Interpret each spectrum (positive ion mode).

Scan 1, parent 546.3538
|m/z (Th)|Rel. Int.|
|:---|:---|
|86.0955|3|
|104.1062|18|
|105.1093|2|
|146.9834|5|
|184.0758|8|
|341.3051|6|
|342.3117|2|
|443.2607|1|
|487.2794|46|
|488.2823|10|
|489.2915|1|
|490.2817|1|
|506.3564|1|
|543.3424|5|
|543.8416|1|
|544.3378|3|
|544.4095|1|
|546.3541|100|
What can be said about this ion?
Level 3: C26H54NO7P | [M+Na]+ | LPC 18:0 or isomer. The spectrum gives chain length, not branching or attachment site. Class: lysophosphatidylcholine. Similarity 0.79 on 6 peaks. tR 510 s.
Annotated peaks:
- m/z 86.0955 C5H12N+
- m/z 104.1062 C5H14NO+
- m/z 146.9834 C4H4O4P+
- m/z 341.3051 C21H41O3+
- m/z 487.2794 C23H45NaO7P+ (C3H9N lost)
- m/z 546.3541 C26H54NNaO7P+ (precursor)

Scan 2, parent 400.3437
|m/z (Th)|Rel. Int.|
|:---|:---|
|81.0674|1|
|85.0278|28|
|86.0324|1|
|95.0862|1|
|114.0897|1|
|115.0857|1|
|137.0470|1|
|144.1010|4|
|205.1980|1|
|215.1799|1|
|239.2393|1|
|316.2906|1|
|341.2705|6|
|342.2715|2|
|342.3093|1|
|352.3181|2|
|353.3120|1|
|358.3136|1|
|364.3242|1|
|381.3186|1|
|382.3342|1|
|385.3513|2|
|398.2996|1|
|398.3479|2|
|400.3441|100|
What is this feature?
Fragments are those of a acylcarnitine. Mass fits CAR 16:0, C23H45NO4, as [M+H]+. Branching and the place of the chain on the backbone are not determined. tR 511 s.
Annotated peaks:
- m/z 85.0278 C4H5O2+
- m/z 95.0862 C7H11+
- m/z 341.2705 C20H37O4+ (C3H9N lost)
- m/z 400.3441 C23H46NO4+ (precursor)

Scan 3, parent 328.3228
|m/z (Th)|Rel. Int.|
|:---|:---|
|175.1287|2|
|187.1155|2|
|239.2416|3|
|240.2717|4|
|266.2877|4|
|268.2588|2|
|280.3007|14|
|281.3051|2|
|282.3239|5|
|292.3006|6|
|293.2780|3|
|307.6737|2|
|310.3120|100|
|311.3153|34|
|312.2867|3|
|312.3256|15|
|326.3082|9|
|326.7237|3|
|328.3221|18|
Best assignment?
Ion formula C20H42NO2+; adduct and structure open. tR 513 s.
Possible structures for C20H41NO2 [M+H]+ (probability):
- N,N-Dimethylsphingosine, CCCCCCCCCCCCCC=CC(O)C(CO)N(C)C 14%
- 2-(methylamino)nonadec-4-ene-1,3-diol, CCCCCCCCCCCCCCC=CC(O)C(CO)NC 4%
- none of these 82%
Annotated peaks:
- m/z 280.3007 C19H38N+ (CH4O2 lost)
- m/z 292.3006 C20H38N+ (2 H2O lost)
- m/z 310.3120 C20H40NO+ (H2O lost)
- m/z 328.3221 C20H42NO2+ (precursor)

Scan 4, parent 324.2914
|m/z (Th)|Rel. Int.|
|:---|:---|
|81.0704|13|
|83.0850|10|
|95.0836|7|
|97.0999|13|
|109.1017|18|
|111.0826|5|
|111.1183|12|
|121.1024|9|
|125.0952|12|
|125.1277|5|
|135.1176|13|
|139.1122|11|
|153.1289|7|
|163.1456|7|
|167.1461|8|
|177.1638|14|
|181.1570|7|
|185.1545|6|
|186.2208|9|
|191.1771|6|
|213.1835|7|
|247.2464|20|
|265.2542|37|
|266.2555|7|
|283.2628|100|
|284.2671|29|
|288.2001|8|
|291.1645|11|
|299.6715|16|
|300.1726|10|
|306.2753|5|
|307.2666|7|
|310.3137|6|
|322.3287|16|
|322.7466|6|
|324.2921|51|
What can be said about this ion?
Ion formula C20H38NO2+; adduct and structure open. tR 516 s.
Annotated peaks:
- m/z 81.0704 C6H9+
- m/z 83.0850 C6H11+
- m/z 109.1017 C8H13+
- m/z 121.1024 C9H13+
- m/z 125.0952 C8H13O+
- m/z 135.1176 C10H15+
- m/z 139.1122 C9H15O+
- m/z 153.1289 C10H17O+
- m/z 177.1638 C13H21+
- m/z 185.1545 C11H21O2+
- m/z 186.2208 C12H28N+
- m/z 265.2542 C18H33O+ (C2H5NO lost)
- m/z 283.2628 C18H35O2+ (C2H3N lost)
- m/z 324.2921 C20H38NO2+ (precursor)

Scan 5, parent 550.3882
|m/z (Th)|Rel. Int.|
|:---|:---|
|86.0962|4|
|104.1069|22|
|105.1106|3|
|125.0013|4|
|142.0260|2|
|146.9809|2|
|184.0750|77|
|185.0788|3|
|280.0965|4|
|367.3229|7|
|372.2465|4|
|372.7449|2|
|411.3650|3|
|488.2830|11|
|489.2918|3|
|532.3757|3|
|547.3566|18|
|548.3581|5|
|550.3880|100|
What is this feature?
[M+H]+ of LPC 20:1, C28H56NO7P. tR 516 s.
Annotated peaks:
- m/z 86.0962 C5H12N+
- m/z 104.1069 C5H14NO+
- m/z 367.3229 C23H43O3+
- m/z 550.3880 C28H57NO7P+ (precursor)

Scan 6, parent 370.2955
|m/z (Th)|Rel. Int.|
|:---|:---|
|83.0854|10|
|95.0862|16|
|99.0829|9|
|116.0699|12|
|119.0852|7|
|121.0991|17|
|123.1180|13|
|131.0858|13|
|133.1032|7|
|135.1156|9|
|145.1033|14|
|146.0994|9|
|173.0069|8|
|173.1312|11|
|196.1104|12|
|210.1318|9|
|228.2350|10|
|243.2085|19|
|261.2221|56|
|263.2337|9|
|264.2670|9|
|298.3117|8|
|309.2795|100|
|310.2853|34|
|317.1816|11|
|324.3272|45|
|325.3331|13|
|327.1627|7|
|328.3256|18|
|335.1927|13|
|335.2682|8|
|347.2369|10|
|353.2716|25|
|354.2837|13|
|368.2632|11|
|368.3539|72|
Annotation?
Ion formula C21H40NO4+; adduct and structure open. tR 518 s.
Annotated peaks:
- m/z 83.0854 C6H11+
- m/z 95.0862 C7H11+
- m/z 116.0699 C5H10NO2+
- m/z 119.0852 C9H11+
- m/z 123.1180 C9H15+
- m/z 131.0858 C10H11+
- m/z 196.1104 C11H16O3+•
- m/z 261.2221 C18H29O+
- m/z 298.3117 C19H40NO+ (C2O3 lost)
- m/z 309.2795 C20H37O2+ (CH3NO2 lost)
- m/z 353.2716 C21H37O4+ (NH3 lost)

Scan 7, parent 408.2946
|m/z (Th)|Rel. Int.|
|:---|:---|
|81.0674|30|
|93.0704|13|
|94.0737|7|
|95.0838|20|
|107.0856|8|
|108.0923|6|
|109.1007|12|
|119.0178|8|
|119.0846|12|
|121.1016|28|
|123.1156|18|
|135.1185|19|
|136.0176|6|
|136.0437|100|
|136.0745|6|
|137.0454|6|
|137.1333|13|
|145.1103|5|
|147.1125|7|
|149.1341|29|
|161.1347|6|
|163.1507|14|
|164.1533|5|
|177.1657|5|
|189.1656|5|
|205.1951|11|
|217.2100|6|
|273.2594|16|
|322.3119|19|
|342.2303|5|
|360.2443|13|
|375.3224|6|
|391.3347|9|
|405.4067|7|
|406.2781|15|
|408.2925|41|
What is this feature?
Ion C24H42NO2S+, likely [M+H]+ of C24H41NO2S; structure open. Class: Prenol lipids. tR 520 s.
Possible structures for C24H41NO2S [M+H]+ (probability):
- COC(=O)C(N)CSCC=C(C)CCC=C(C)CCC=C(C)CCC=C(C)C 33%
- COC(=O)C(CS)NCC=C(C)CCC=C(C)CCC=C(C)CCC=C(C)C 5%
- COC(=O)C(N)CSC(C=C(C)CCC=C(C)C)CC=C(C)CCC=C(C)C 3%
- none of these 59%
Annotated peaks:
- m/z 93.0704 C7H9+
- m/z 107.0856 C8H11+
- m/z 109.1007 C8H13+
- m/z 119.0846 C9H11+
- m/z 121.1016 C9H13+
- m/z 136.0437 C4H10NO2S+
- m/z 137.1333 C10H17+
- m/z 189.1656 C14H21+
- m/z 205.1951 C15H25+
- m/z 273.2594 C20H33+
- m/z 322.3119 C21H40NO+ (C3H2OS lost)
- m/z 408.2925 C24H42NO2S+ (precursor)

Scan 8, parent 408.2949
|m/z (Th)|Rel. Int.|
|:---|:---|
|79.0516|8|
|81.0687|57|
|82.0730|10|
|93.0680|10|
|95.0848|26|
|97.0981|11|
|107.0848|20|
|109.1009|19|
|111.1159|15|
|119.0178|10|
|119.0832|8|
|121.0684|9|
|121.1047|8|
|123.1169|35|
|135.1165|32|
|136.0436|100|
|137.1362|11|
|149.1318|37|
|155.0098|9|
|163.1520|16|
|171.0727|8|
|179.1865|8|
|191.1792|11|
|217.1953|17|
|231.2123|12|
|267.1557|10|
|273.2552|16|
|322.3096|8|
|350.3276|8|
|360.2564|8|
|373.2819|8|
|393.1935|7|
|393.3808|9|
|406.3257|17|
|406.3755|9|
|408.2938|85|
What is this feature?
Ion C24H42NO2S+, likely [M+H]+ of C24H41NO2S; structure open. Class: Prenol lipids. tR 521 s.
Possible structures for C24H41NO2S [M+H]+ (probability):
- COC(=O)C(N)CSCC=C(C)CCC=C(C)CCC=C(C)CCC=C(C)C 33%
- COC(=O)C(CS)NCC=C(C)CCC=C(C)CCC=C(C)CCC=C(C)C 5%
- COC(=O)C(N)CSC(C=C(C)CCC=C(C)C)CC=C(C)CCC=C(C)C 3%
- none of these 59%
Annotated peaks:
- m/z 95.0848 C7H11+
- m/z 107.0848 C8H11+
- m/z 109.1009 C8H13+
- m/z 111.1159 C8H15+
- m/z 121.0684 C5H13OS+
- m/z 123.1169 C9H15+
- m/z 135.1165 C10H15+
- m/z 136.0436 C4H10NO2S+
- m/z 149.1318 C11H17+
- m/z 191.1792 C14H23+
- m/z 217.1953 C16H25+
- m/z 231.2123 C17H27+
- m/z 322.3096 C21H40NO+ (C3H2OS lost)
- m/z 408.2938 C24H42NO2S+ (precursor)

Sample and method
Source: Mus musculus
MS platform: maXis
Strain: C57Bl/6
Health: NASH, obesity, CD8KO
Time: 6 months
Material: feces
Antibiotics: none
Method: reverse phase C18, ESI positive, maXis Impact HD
Genotype: Cd8a knockout
Extract: ethanol-water (9:1)
Treatment: high-fat diet
Study: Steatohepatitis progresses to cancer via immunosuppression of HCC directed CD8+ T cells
